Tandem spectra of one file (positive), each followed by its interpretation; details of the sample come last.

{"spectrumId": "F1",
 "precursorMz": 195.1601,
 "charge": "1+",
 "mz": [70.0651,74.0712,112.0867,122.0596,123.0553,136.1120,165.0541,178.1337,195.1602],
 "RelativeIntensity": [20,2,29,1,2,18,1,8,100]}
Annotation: C10H19N4+; most likely C10H18N4 as [M+H]+. No structure assigned. Estimated probability 0.74. Elutes at 154 s.
Annotated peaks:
  m/z 70.0651 C4H8N+
  m/z 112.0867 C5H10N3+ (loss of C5H9N)
  m/z 136.1120 C9H14N+ (loss of CH5N3)
  m/z 178.1337 C10H16N3+ (loss of NH3)
  m/z 195.1602 C10H19N4+ (precursor)

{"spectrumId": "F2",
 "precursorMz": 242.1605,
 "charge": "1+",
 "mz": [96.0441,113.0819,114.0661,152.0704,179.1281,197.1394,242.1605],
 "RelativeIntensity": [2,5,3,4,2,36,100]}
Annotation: The ion is best explained as C10H20N5O2+. Elutes at 155 s.
Annotated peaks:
  m/z 96.0441 C5H6NO+
  m/z 113.0819 C4H9N4+
  m/z 114.0661 C4H8N3O+
  m/z 152.0704 C8H10NO2+ (loss of C2H10N4)
  m/z 179.1281 C9H15N4+ (loss of CH5NO2)
  m/z 197.1394 C9H17N4O+ (loss of CH3NO)
  m/z 242.1605 C10H20N5O2+ (precursor)

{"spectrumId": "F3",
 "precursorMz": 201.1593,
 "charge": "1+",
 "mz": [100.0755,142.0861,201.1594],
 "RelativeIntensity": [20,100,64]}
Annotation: Ion formula C10H21N2O2+; adduct and structure open. Estimated probability 0.98. Elutes at 156 s.
Annotated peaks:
  m/z 100.0755 C5H10NO+
  m/z 142.0861 C7H12NO2+ (loss of C3H9N)
  m/z 201.1594 C10H21N2O2+ (precursor)
Structure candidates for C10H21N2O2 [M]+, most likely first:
  0.14 CC(=O)CC(C[N+](C)(C)C)NC(C)=O (in silico)
  0.05 CC(=O)NC(=O)CCCC[N+](C)(C)C (in silico)
  0.81 none of these

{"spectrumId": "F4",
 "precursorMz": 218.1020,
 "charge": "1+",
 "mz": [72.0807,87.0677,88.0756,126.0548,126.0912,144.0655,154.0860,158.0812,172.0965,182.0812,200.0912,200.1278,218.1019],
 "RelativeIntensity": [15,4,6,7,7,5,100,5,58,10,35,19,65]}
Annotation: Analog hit: a known compound | CCNC(CCC(=O)O)C(=O)O | [M+H]+ | delta +42.0106 | +C2H2O. Formula C9H15NO5, [M+H]+. The link is tentative. Elutes at 156 s.
Annotated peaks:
  m/z 126.0548 C6H8NO2+ (loss of C3H8O3)
  m/z 126.0912 C7H12NO+ (loss of C2H4O4)
  m/z 154.0860 C8H12NO2+ (loss of CH2O2 + H2O)
  m/z 158.0812 C7H12NO3+ (loss of C2H4O2)
  m/z 172.0965 C8H14NO3+ (loss of CH2O2)
  m/z 200.0912 C9H14NO4+ (loss of H2O)
  m/z 218.1019 C9H16NO5+ (precursor)

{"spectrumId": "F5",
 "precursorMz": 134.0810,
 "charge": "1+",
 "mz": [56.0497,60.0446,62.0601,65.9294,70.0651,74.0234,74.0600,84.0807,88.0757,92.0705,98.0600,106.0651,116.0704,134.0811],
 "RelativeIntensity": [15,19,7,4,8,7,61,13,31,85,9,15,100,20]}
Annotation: C5H12NO3+; most likely C5H11NO3 as [M+H]+. No structure assigned. Class: Carboxylic acids and derivatives. Estimated probability 0.98. Elutes at 158 s.
Annotated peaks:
  m/z 56.0497 C3H6N+ (loss of C2H6O3)
  m/z 60.0446 C2H6NO+ (loss of C3H6O2)
  m/z 62.0601 C2H8NO+ (loss of C3H4O2)
  m/z 70.0651 C4H8N+ (loss of CH2O2 + H2O)
  m/z 74.0234 C2H4NO2+ (loss of C3H8O)
  m/z 74.0600 C3H8NO+ (loss of C2H4O2)
  m/z 88.0757 C4H10NO+ (loss of CH2O2)
  m/z 92.0705 C3H10NO2+ (loss of C2H2O)
  m/z 98.0600 C5H8NO+ (loss of 2 H2O)
  m/z 116.0704 C5H10NO2+ (loss of H2O)
  m/z 134.0811 C5H12NO3+ (precursor)
Structure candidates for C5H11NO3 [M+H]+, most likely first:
  0.35 N-(1,1-dihydroxypropan-2-yl)acetamide, CC(=O)NC(C)C(O)O
  0.04 N-(2,3-dihydroxypropyl)acetamide, CC(=O)NCC(O)CO
  0.61 none of these

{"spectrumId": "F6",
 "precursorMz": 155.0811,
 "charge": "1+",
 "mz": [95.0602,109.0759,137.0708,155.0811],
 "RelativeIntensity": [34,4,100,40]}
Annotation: C7H11N2O2+; most likely C7H10N2O2 as [M+H]+. No structure assigned. Estimated probability 0.98. Elutes at 159 s.
Annotated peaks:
  m/z 95.0602 C5H7N2+ (loss of C2H4O2)
  m/z 109.0759 C6H9N2+ (loss of CH2O2)
  m/z 137.0708 C7H9N2O+ (loss of H2O)
  m/z 155.0811 C7H11N2O2+ (precursor)

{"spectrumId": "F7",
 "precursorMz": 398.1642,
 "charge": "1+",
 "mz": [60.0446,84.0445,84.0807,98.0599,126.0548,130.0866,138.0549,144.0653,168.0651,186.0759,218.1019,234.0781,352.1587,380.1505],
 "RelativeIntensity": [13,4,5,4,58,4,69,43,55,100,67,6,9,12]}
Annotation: C15H28NO11+; most likely C15H27NO11 as [M+H]+. No structure assigned. Estimated probability 0.98. Elutes at 159 s.
Annotated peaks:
  m/z 60.0446 C2H6NO+
  m/z 84.0445 C4H6NO+
  m/z 84.0807 C5H10N+
  m/z 98.0599 C5H8NO+
  m/z 126.0548 C6H8NO2+
  m/z 130.0866 C6H12NO2+
  m/z 138.0549 C7H8NO2+
  m/z 144.0653 C6H10NO3+
  m/z 168.0651 C8H10NO3+
  m/z 186.0759 C8H12NO4+
  m/z 218.1019 C9H16NO5+
  m/z 352.1587 C14H26NO9+ (loss of CH2O2)
Structure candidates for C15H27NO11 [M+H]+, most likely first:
  0.14 COC1OC(CO)C(O)C(OC2OC(CO)C(O)C(O)C2O)C1NC(C)=O
  0.03 COC1C(O)C(CO)OC(OC2C(CO)OC(O)C(O)C2O)C1NC(C)=O
  0.83 none of these

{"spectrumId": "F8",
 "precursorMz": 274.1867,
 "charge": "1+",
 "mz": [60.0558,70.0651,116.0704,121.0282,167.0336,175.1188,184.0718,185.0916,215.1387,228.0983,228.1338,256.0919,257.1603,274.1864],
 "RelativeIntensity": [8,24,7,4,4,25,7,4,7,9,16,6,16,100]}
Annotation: C11H24N5O3+; most likely C11H23N5O3 as [M+H]+. No structure assigned. Estimated probability 0.91. Elutes at 159 s.
Annotated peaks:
  m/z 70.0651 C4H8N+
  m/z 116.0704 C5H10NO2+
  m/z 121.0282 C7H5O2+
  m/z 175.1188 C6H15N4O2+ (loss of C5H9NO)
  m/z 185.0916 C8H13N2O3+ (loss of C3H11N3)
  m/z 215.1387 C10H19N2O3+ (loss of CH5N3)
  m/z 228.1338 C10H18N3O3+ (loss of CH6N2)
  m/z 257.1603 C11H21N4O3+ (loss of NH3)
  m/z 274.1864 C11H24N5O3+ (precursor)

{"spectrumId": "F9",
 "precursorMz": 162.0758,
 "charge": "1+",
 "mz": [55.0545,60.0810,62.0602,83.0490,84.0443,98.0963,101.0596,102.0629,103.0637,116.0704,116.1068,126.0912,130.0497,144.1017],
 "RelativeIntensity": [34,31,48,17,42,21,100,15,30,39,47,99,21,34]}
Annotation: C6H12NO4+; most likely C6H11NO4 as [M+H]+. No structure assigned. Estimated probability 0.99. Elutes at 159 s.
Annotated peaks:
  m/z 55.0545 C4H7+
  m/z 60.0810 C3H10N+
  m/z 62.0602 C2H8NO+
  m/z 83.0490 C5H7O+ (loss of CH5NO3)
  m/z 84.0443 C4H6NO+ (loss of C2H6O3)
  m/z 101.0596 C5H9O2+ (loss of CH3NO2)
  m/z 116.0704 C5H10NO2+ (loss of CH2O2)
  m/z 130.0497 C5H8NO3+ (loss of CH4O)

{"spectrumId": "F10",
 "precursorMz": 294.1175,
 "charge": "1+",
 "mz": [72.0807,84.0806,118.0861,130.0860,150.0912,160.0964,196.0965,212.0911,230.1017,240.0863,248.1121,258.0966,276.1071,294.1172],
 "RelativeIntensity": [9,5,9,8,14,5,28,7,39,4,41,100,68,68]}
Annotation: C11H20NO8+; most likely C11H19NO8 as [M+H]+. No structure assigned. Class: Carboxylic acids and derivatives. Estimated probability 0.97. Elutes at 160 s.
Annotated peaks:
  m/z 72.0807 C4H10N+
  m/z 84.0806 C5H10N+
  m/z 118.0861 C5H12NO2+
  m/z 130.0860 C6H12NO2+
  m/z 150.0912 C9H12NO+
  m/z 160.0964 C7H14NO3+
  m/z 196.0965 C10H14NO3+ (loss of CH6O5)
  m/z 212.0911 C10H14NO4+ (loss of CH6O4)
  m/z 230.1017 C10H16NO5+ (loss of CH2O2 + H2O)
  m/z 240.0863 C11H14NO5+ (loss of 3 H2O)
  m/z 248.1121 C10H18NO6+ (loss of CH2O2)
  m/z 258.0966 C11H16NO6+ (loss of 2 H2O)
  m/z 276.1071 C11H18NO7+ (loss of H2O)
  m/z 294.1172 C11H20NO8+ (precursor)
Structure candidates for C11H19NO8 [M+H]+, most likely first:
  0.22 CC(C)C(NC(=O)C1OC(O)C(O)C(O)C1O)C(=O)O (in silico)
  0.78 none of these

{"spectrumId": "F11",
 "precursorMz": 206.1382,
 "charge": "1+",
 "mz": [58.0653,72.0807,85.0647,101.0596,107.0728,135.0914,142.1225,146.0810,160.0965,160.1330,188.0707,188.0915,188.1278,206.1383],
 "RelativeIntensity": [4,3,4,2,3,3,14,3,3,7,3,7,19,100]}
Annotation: C9H20NO4+; most likely C9H19NO4 as [M+H]+. No structure assigned. Estimated probability 0.95. Elutes at 160 s.
Annotated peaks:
  m/z 58.0653 C3H8N+
  m/z 72.0807 C4H10N+
  m/z 85.0647 C5H9O+
  m/z 101.0596 C5H9O2+
  m/z 107.0728 C7H9N+•
  m/z 142.1225 C8H16NO+ (loss of CH2O2 + H2O)
  m/z 146.0810 C6H12NO3+ (loss of C3H8O)
  m/z 160.0965 C7H14NO3+ (loss of C2H6O)
  m/z 160.1330 C8H18NO2+ (loss of CH2O2)
  m/z 188.1278 C9H18NO3+ (loss of H2O)
  m/z 206.1383 C9H20NO4+ (precursor)

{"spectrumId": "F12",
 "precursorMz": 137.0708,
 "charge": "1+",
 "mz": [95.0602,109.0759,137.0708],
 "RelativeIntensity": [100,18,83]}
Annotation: Ion formula C7H9N2O+; adduct and structure open. Estimated probability 1.00. Elutes at 160 s.
Annotated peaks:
  m/z 95.0602 C5H7N2+ (loss of C2H2O)
  m/z 109.0759 C6H9N2+ (loss of CO)
  m/z 137.0708 C7H9N2O+ (precursor)

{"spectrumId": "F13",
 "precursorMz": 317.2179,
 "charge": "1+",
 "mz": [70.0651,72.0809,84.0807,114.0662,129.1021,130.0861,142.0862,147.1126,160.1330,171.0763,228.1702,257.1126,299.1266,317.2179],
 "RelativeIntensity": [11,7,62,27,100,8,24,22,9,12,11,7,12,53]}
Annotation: C14H29N4O4+; most likely C14H28N4O4 as [M+H]+. No structure assigned. Estimated probability 0.99. Elutes at 161 s.
Annotated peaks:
  m/z 70.0651 C4H8N+
  m/z 72.0809 C4H10N+
  m/z 84.0807 C5H10N+
  m/z 114.0662 C4H8N3O+
  m/z 129.1021 C6H13N2O+
  m/z 130.0861 C6H12NO2+
  m/z 142.0862 C7H12NO2+
  m/z 147.1126 C6H15N2O2+
  m/z 160.1330 C8H18NO2+
  m/z 171.0763 C7H11N2O3+
  m/z 228.1702 C11H22N3O2+ (loss of C3H7NO2)
  m/z 317.2179 C14H29N4O4+ (precursor)
Structure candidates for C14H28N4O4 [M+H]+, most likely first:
  0.06 Lys-Val-Ala, CC(NC(=O)C(NC(=O)C(N)CCCCN)C(C)C)C(=O)O
  0.04 Lys-Ala-Val, CC(NC(=O)C(N)CCCCN)C(=O)NC(C(=O)O)C(C)C
  0.90 none of these

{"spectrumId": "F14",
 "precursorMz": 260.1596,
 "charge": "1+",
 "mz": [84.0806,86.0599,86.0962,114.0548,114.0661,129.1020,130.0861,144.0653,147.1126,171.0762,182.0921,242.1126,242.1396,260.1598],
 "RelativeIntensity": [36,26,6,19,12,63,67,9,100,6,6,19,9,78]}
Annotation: C11H22N3O4+; most likely C11H21N3O4 as [M+H]+. No structure assigned. Estimated probability 0.94. Elutes at 161 s.
Annotated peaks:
  m/z 84.0806 C5H10N+
  m/z 86.0599 C4H8NO+
  m/z 86.0962 C5H12N+
  m/z 114.0548 C5H8NO2+
  m/z 114.0661 C4H8N3O+
  m/z 129.1020 C6H13N2O+
  m/z 130.0861 C6H12NO2+
  m/z 144.0653 C6H10NO3+
  m/z 147.1126 C6H15N2O2+
  m/z 171.0762 C7H11N2O3+ (loss of C4H11NO)
  m/z 182.0921 C8H12N3O2+ (loss of C3H10O2)
  m/z 260.1598 C11H22N3O4+ (precursor)
Structure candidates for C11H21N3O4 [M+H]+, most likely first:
  0.16 CC(=O)NC(C)C(=O)NC(CCCCN)C(=O)O (in silico)
  0.84 none of these

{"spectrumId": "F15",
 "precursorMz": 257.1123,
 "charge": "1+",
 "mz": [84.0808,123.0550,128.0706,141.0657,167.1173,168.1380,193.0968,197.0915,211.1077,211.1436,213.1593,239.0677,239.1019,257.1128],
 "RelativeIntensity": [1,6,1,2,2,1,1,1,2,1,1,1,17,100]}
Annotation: Ion formula C11H17N2O5+; adduct and structure open. Estimated probability 0.99. Elutes at 162 s.
Annotated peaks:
  m/z 84.0808 C5H10N+
  m/z 123.0550 C6H7N2O+
  m/z 128.0706 C6H10NO2+
  m/z 141.0657 C6H9N2O2+
  m/z 167.1173 C9H15N2O+ (loss of C2H2O4)
  m/z 193.0968 C10H13N2O2+ (loss of CH2O2 + H2O)
  m/z 197.0915 C9H13N2O3+ (loss of C2H4O2)
  m/z 211.1077 C10H15N2O3+ (loss of CH2O2)
  m/z 239.1019 C11H15N2O4+ (loss of H2O)
  m/z 257.1128 C11H17N2O5+ (precursor)

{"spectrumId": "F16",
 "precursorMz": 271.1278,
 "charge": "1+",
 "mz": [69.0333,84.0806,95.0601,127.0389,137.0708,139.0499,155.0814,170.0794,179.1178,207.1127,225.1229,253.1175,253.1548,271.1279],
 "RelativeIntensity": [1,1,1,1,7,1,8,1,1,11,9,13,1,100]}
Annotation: C12H19N2O5+; most likely C12H18N2O5 as [M+H]+. No structure assigned. Estimated probability 0.72. Elutes at 163 s.
Annotated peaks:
  m/z 69.0333 C4H5O+
  m/z 84.0806 C5H10N+
  m/z 95.0601 C5H7N2+
  m/z 127.0389 C6H7O3+
  m/z 137.0708 C7H9N2O+
  m/z 139.0499 C6H7N2O2+
  m/z 155.0814 C7H11N2O2+
  m/z 179.1178 C10H15N2O+ (loss of C2H4O4)
  m/z 207.1127 C11H15N2O2+ (loss of CH2O2 + H2O)
  m/z 225.1229 C11H17N2O3+ (loss of CH2O2)
  m/z 253.1175 C12H17N2O4+ (loss of H2O)
  m/z 271.1279 C12H19N2O5+ (precursor)

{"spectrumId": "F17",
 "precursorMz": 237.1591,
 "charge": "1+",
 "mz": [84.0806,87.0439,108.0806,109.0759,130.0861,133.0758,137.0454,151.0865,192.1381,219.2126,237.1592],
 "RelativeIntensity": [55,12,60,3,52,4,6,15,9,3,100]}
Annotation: Ion formula C13H21N2O2+; adduct and structure open. Class: Carboxylic acids and derivatives. Estimated probability 0.98. Elutes at 164 s.
Annotated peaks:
  m/z 84.0806 C5H10N+
  m/z 87.0439 C4H7O2+
  m/z 108.0806 C7H10N+
  m/z 109.0759 C6H9N2+
  m/z 130.0861 C6H12NO2+
  m/z 133.0758 C8H9N2+
  m/z 151.0865 C8H11N2O+ (loss of C5H10O)
  m/z 192.1381 C12H18NO+ (loss of CH3NO)
  m/z 237.1592 C13H21N2O2+ (precursor)

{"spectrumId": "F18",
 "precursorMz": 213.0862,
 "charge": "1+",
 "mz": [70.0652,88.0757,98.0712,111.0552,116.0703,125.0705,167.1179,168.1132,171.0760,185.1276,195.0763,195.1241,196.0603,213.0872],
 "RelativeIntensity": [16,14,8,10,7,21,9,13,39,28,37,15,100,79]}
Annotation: Tentative composition C9H13N2O4+. Estimated probability 0.78. Elutes at 165 s.
Annotated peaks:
  m/z 70.0652 C4H8N+
  m/z 88.0757 C4H10NO+
  m/z 111.0552 C5H7N2O+
  m/z 116.0703 C5H10NO2+ (loss of C4H3NO2)
  m/z 125.0705 C6H9N2O+ (loss of C3H4O3)
  m/z 171.0760 C7H11N2O3+ (loss of C2H2O)
  m/z 195.0763 C9H11N2O3+ (loss of H2O)
  m/z 196.0603 C9H10NO4+ (loss of NH3)
  m/z 213.0872 C9H13N2O4+ (precursor)

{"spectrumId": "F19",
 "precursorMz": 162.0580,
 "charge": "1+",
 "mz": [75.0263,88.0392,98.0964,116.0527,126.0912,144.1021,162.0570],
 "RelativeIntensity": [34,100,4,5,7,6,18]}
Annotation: Ion formula C6H12NO2S+; adduct and structure open. Estimated probability 0.99. Elutes at 165 s.
Annotated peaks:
  m/z 75.0263 C3H7S+ (loss of C3H5NO2)
  m/z 88.0392 C3H6NO2+ (loss of C3H6S)
  m/z 98.0964 C6H12N+ (loss of O2S)
  m/z 116.0527 C5H10NS+ (loss of CH2O2)
  m/z 162.0570 C6H12NO2S+ (precursor)

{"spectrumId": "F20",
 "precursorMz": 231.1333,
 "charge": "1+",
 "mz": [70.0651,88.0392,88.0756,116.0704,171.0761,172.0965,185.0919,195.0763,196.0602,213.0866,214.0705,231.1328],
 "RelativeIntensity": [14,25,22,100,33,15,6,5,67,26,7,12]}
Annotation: Ion formula C10H19N2O4+; adduct and structure open. Estimated probability 0.91. Elutes at 165 s.
Annotated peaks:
  m/z 70.0651 C4H8N+
  m/z 88.0392 C3H6NO2+
  m/z 88.0756 C4H10NO+
  m/z 116.0704 C5H10NO2+
  m/z 171.0761 C7H11N2O3+ (loss of C3H8O)
  m/z 172.0965 C8H14NO3+ (loss of C2H5NO)
  m/z 185.0919 C8H13N2O3+ (loss of C2H6O)
  m/z 231.1328 C10H19N2O4+ (precursor)

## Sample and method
Sample origin: Homo sapiens
Run details: treatment: omnivore diet; extract: wet; material: stool; method: LC-MS/MS positive, data-dependent MS2 setting IE2
Project: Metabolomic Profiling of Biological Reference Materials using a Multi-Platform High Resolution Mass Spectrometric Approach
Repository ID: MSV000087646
